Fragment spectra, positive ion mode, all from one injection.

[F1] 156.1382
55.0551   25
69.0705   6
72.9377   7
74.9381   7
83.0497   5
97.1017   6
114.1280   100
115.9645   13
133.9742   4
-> The ion is C9H18NO+. May be an in-source fragment. tR 6.1 min.
Peak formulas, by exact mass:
55.0551: C4H7+
69.0705: C5H9+ (C4H9NO lost)
83.0497: C5H7O+ (C4H11N lost)
97.1017: C7H13+ (C2H5NO lost)
114.1280: C7H16N+ (C2H2O lost)

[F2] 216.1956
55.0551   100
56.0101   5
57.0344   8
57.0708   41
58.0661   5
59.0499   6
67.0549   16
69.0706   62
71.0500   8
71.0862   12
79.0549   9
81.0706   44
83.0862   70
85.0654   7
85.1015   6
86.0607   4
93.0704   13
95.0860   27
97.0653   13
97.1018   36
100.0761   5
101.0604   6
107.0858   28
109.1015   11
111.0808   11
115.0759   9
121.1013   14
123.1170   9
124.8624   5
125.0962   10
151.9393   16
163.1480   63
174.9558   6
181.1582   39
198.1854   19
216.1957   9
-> The ion is C12H26NO2+. tR 6.1 min.
Peak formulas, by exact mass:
55.0551: C4H7+
57.0344: C3H5O+
57.0708: C4H9+
58.0661: C3H8N+
59.0499: C3H7O+
67.0549: C5H7+
69.0706: C5H9+
71.0500: C4H7O+
71.0862: C5H11+
79.0549: C6H7+
81.0706: C6H9+
83.0862: C6H11+
85.0654: C5H9O+
85.1015: C6H13+
86.0607: C4H8NO+
93.0704: C7H9+
95.0860: C7H11+
97.0653: C6H9O+
97.1018: C7H13+
100.0761: C5H10NO+
101.0604: C5H9O2+
107.0858: C8H11+
109.1015: C8H13+
111.0808: C7H11O+
115.0759: C6H11O2+
121.1013: C9H13+ (C3H13NO2 lost)
123.1170: C9H15+ (C3H11NO2 lost)
163.1480: C12H19+ (2 H2O + NH3 lost)
198.1854: C12H24NO+ (H2O lost)
216.1957: precursor

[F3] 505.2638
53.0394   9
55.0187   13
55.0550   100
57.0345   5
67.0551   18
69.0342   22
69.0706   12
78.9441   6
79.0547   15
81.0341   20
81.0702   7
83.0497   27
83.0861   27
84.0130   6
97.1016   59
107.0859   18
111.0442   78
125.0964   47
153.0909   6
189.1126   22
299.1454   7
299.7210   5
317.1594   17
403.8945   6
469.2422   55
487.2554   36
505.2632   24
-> The ion is C24H41O11+. tR 6.2 min.
Peak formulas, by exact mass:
53.0394: C4H5+
55.0187: C3H3O+
55.0550: C4H7+
57.0345: C3H5O+
67.0551: C5H7+
69.0342: C4H5O+
69.0706: C5H9+
79.0547: C6H7+
81.0341: C5H5O+
81.0702: C6H9+
83.0497: C5H7O+
83.0861: C6H11+
97.1016: C7H13+
107.0859: C8H11+
111.0442: C6H7O2+
125.0964: C8H13O+
153.0909: C9H13O2+
189.1126: C9H17O4+
317.1594: C15H25O7+
487.2554: C24H39O10+ (H2O lost)
505.2632: precursor

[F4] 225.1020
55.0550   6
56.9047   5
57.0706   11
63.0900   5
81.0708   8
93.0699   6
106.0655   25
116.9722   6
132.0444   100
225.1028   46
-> The ion is C14H13N2O+. tR 6.4 min.
Peak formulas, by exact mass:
55.0550: C4H7+
81.0708: C6H9+
93.0699: C7H9+
106.0655: C7H8N+
132.0444: C8H6NO+ (C6H7N lost)
225.1028: precursor

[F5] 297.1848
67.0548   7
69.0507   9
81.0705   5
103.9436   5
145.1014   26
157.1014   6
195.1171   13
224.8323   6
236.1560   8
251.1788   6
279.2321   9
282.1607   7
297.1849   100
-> The ion is C20H25O2+. tR 6.5 min.
Structure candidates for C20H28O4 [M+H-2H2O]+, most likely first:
CC(C)(O)c1ccc2c(c1)C(O)CC1C(C)(C(=O)O)CCCC21C 0.14
not listed 0.86
Peak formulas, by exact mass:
67.0548: C5H7+
81.0705: C6H9+
145.1014: C11H13+
157.1014: C12H13+
195.1171: C15H15+
236.1560: C18H20+•
297.1849: precursor

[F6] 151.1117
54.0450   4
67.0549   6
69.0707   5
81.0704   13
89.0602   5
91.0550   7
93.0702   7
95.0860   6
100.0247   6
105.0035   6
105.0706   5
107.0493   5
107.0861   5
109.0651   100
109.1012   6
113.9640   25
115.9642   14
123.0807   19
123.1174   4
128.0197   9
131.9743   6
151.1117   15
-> The ion is C10H15O+. tR 6.8 min.
Structure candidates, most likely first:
2-Methyl-5-(prop-1-en-2-yl)cyclohex-3-enone, C=C(C)C1C=CC(C)C(=O)C1 as [M+H]+ 0.27
4-hydroxy-2-methyl-4-propan-2-ylcyclohex-2-en-1-one, CC1=CC(O)(C(C)C)CCC1=O as [M+H-H2O]+ 0.08
1s-(-)-Verbenone, CC1=CC(=O)C2CC1C2(C)C as [M+H]+ 0.06
not listed 0.59
Peak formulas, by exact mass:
67.0549: C5H7+ (C5H8O lost)
69.0707: C5H9+ (C5H6O lost)
81.0704: C6H9+ (C4H6O lost)
91.0550: C7H7+ (C3H8O lost)
93.0702: C7H9+ (C3H6O lost)
95.0860: C7H11+ (C3H4O lost)
105.0706: C8H9+ (C2H6O lost)
107.0493: C7H7O+ (C3H8 lost)
107.0861: C8H11+ (C2H4O lost)
109.0651: C7H9O+ (C3H6 lost)
109.1012: C8H13+ (C2H2O lost)
123.0807: C8H11O+ (C2H4 lost)
123.1174: C9H15+ (CO lost)
151.1117: precursor

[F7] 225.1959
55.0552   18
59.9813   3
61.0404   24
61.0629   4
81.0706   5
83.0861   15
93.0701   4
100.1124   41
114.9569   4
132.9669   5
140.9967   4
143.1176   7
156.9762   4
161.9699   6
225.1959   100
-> Level 3: C13H24N2O | [M+H]+ | Dicyclohexylurea or isomer | C1CCCC(NC(=O)NC2CCCCC2)C1. tR 7.6 min.
Peak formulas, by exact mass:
55.0552: C4H7+
83.0861: C6H11+
100.1124: C6H14N+
143.1176: C7H15N2O+ (C6H10 lost)
225.1959: precursor

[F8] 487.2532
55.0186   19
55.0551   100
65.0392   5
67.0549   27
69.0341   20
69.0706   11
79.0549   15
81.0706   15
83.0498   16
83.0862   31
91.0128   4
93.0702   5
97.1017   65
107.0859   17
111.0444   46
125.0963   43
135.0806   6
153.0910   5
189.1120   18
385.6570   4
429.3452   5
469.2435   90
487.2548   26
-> Ion formula probably C24H39O10+. tR 7.7 min.
Peak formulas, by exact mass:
55.0186: C3H3O+
55.0551: C4H7+
65.0392: C5H5+
67.0549: C5H7+
69.0341: C4H5O+
69.0706: C5H9+
79.0549: C6H7+
81.0706: C6H9+
83.0498: C5H7O+
83.0862: C6H11+
93.0702: C7H9+
97.1017: C7H13+
107.0859: C8H11+
111.0444: C6H7O2+
125.0963: C8H13O+
135.0806: C9H11O+
153.0910: C9H13O2+
189.1120: C9H17O4+
469.2435: C24H37O9+ (H2O lost)
487.2548: precursor

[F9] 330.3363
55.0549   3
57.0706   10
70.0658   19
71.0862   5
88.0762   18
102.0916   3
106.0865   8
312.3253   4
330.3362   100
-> The ion is C20H44NO2+. tR 9.1 min.
Peak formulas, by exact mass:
55.0549: C4H7+
57.0706: C4H9+
71.0862: C5H11+
330.3362: precursor

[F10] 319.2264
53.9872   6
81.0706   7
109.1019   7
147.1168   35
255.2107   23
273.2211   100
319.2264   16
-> The ion is C20H31O3+. tR 9.2 min.
Peak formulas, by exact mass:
81.0706: C6H9+
109.1019: C8H13+
147.1168: C11H15+
255.2107: C19H27+ (CH2O2 + H2O lost)
273.2211: C19H29O+ (CH2O2 lost)
319.2264: precursor

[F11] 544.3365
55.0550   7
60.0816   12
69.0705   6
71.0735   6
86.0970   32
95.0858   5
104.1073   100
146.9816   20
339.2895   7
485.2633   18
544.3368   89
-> Tentative: LPC 18:1 (C26H52NO7P, [M+Na]+). tR 11.3 min.
Peak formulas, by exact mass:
86.0970: C5H12N+
95.0858: C7H11+
104.1073: C5H14NO+
146.9816: C2H5NaO4P+
485.2633: C23H43NaO7P+ (C3H9N lost)
544.3368: precursor

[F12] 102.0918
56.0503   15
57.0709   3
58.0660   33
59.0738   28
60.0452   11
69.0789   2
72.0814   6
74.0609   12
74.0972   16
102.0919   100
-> The ion is C5H12NO+. Likely class: Organonitrogen compounds. tR 15.2 min.
Peak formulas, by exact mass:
56.0503: C3H6N+ (C2H6O lost)
57.0709: C4H9+ (CH3NO lost)
58.0660: C3H8N+ (C2H4O lost)
60.0452: C2H6NO+ (C3H6 lost)
72.0814: C4H10N+ (CH2O lost)
74.0609: C3H8NO+ (C2H4 lost)
74.0972: C4H12N+ (CO lost)
102.0919: precursor

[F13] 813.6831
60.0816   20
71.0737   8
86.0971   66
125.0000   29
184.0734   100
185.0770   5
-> [M+H]+ of SM 42:2;O2, C47H93N2O6P. tR 15.5 min.
Peak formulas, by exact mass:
60.0816: C3H10N+
86.0971: C5H12N+
125.0000: C2H6O4P+
184.0734: C5H15NO4P+

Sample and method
Species: Mus musculus domesticus
Acquired on: Q Exactive
Material: serum
Dataset: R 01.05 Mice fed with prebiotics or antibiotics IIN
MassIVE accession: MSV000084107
